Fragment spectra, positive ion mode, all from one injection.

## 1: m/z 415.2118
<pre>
119.0844 Th, 1000 (C9H11+)
135.0826 Th, 179
107.0856 Th, 175 (C8H11+)
117.0676 Th, 104
382.8598 Th, 97
120.0895 Th, 91
197.0644 Th, 87
313.9344 Th, 86
102.1317 Th, 83
196.0332 Th, 83
292.8941 Th, 83
333.8566 Th, 83
269.9166 Th, 81
222.9131 Th, 80
91.0549 Th, 77 (C7H7+)
104.0634 Th, 77
260.9215 Th, 77
234.0361 Th, 76
245.8727 Th, 76
353.8753 Th, 76
370.8695 Th, 75
373.2200 Th, 75
197.0979 Th, 74
105.0738 Th, 72
320.9793 Th, 72
250.9863 Th, 70
413.2557 Th, 70
245.0846 Th, 69
</pre>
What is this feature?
The ion is C24H31O6+. (p = 0.96). Eluted at 349 s.

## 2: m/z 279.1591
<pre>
149.0237 Th, 1000 (C8H5O3+)
121.0287 Th, 132 (C7H5O2+)
150.0259 Th, 121
105.0688 Th, 45 (C8H9+)
191.0847 Th, 40 (C15H11+ (CH12O4 lost))
167.0369 Th, 38
233.1306 Th, 34
203.0866 Th, 32
218.1100 Th, 29
117.0684 Th, 26
155.0816 Th, 26
93.0323 Th, 25
115.0552 Th, 24
179.0859 Th, 22
151.0257 Th, 22
204.0937 Th, 22
217.1099 Th, 19
193.1010 Th, 18
129.0717 Th, 17
80.0276 Th, 17
111.0477 Th, 17
141.0662 Th, 16
218.1305 Th, 16
145.9505 Th, 15
165.0931 Th, 14
50.9095 Th, 14
131.0910 Th, 14
139.0054 Th, 14
</pre>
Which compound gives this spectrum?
Ion C16H23O4+, likely [M+H]+ of C16H22O4; structure open. Likely class: Benzene and substituted derivatives. (p = 0.94). Eluted at 421 s.
Chance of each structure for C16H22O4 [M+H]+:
Octyl hydrogen phthalate, CCCCCCCCOC(=O)c1ccccc1C(=O)O: 0.22
Dibutyl phthalate, CCCCOC(=O)c1ccccc1C(=O)OCCCC: 0.05
Diisobutyl phthalate, CC(C)COC(=O)c1ccccc1C(=O)OCC(C)C: 0.04
something else: 0.69

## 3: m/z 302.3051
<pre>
302.3049 Th, 1000 (C18H40NO2+ (precursor))
284.2944 Th, 334 (C18H38NO+ (H2O lost))
106.0846 Th, 141
88.0768 Th, 79 (C4H10NO+)
258.2771 Th, 78 (C16H36NO+ (C2H4O lost))
285.2932 Th, 66
99.9894 Th, 41
102.0915 Th, 38 (C5H12NO+)
259.2802 Th, 36
74.9308 Th, 35
211.8724 Th, 32
248.9403 Th, 31
187.0346 Th, 31
162.9190 Th, 30
195.0104 Th, 28
205.1639 Th, 28
287.2300 Th, 28
89.0768 Th, 27
133.0998 Th, 27
179.1427 Th, 27
168.9444 Th, 27
223.1017 Th, 27
235.9196 Th, 27
253.9018 Th, 27
268.0927 Th, 27
171.9628 Th, 26
107.0845 Th, 26 (C8H11+)
143.0899 Th, 26
</pre>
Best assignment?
The ion is C18H40NO2+. (p = 0.98). Eluted at 355 s.
Chance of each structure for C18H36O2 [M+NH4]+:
stearic acid, CCCCCCCCCCCCCCCCCC(=O)O: 0.11
something else: 0.89

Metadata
Organism: Mus musculus
Mass spectrometer: maXis
Method: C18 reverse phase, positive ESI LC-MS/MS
Material: feces
Repository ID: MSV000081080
